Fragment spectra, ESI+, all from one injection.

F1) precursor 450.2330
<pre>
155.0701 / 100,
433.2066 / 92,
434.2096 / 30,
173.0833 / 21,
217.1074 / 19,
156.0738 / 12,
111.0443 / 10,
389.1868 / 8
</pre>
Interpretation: Composition C20H36NO10+; not identified further. Class: Carboxylic acids and derivatives. Elutes at 1.1 min.
Fragment ions: m/z 111.0443 C6H7O2+; m/z 217.1074 C10H17O5+; m/z 433.2066 C20H33O10+ loss of NH3

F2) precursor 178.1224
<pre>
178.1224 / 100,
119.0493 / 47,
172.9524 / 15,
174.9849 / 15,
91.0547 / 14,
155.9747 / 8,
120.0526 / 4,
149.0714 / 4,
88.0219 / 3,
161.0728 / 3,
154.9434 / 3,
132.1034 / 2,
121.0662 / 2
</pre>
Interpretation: Composition C11H16NO+; not identified further. Elutes at 1.2 min.
Fragment ions: m/z 91.0547 C7H7+ loss of C4H9NO; m/z 119.0493 C8H7O+ loss of C3H9N; m/z 121.0662 C8H9O+ loss of C3H7N; m/z 178.1224 precursor

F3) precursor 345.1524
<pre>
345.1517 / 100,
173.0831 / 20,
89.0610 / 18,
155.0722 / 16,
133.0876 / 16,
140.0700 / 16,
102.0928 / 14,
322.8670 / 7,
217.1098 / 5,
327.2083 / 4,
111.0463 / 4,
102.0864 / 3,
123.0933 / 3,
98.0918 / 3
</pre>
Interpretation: Composition C14H26NaO8+; not identified further. This ion alone may not settle the call. Elutes at 1.3 min.
Fragment ions: m/z 89.0610 C4H9O2+; m/z 217.1098 C10H17O5+ loss of C4H9NaO3; m/z 345.1517 precursor

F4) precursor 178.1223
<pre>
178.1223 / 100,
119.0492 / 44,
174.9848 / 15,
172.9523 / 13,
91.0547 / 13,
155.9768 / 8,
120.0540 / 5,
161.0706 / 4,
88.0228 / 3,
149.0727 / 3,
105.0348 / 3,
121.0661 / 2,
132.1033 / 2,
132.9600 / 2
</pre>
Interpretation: Composition C11H16NO+; not identified further. Elutes at 1.3 min.
Fragment ions: m/z 91.0547 C7H7+ loss of C4H9NO; m/z 105.0348 C7H5O+ loss of C4H11N; m/z 119.0492 C8H7O+ loss of C3H9N; m/z 121.0661 C8H9O+ loss of C3H7N; m/z 178.1223 precursor

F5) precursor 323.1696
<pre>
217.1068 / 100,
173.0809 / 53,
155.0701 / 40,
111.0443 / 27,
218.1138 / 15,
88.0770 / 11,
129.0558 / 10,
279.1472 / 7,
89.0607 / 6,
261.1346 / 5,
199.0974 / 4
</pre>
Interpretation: Composition C14H27O8+; not identified further. Elutes at 1.3 min.
Fragment ions: m/z 89.0607 C4H9O2+; m/z 111.0443 C6H7O2+; m/z 129.0558 C6H9O3+ loss of C8H18O5; m/z 217.1068 C10H17O5+ loss of C4H10O3; m/z 261.1346 C12H21O6+ loss of C2H6O2; m/z 279.1472 C12H23O7+ loss of C2H4O

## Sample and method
Sample origin: Homo sapiens
Mass spectrometer: Q Exactive
Study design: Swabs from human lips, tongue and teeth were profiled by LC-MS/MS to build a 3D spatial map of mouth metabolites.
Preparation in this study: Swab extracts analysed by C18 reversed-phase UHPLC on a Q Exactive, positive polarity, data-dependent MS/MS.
Material: mouth swab
Method: C18 RP-UHPLC, Q Exactive, positive mode
Title: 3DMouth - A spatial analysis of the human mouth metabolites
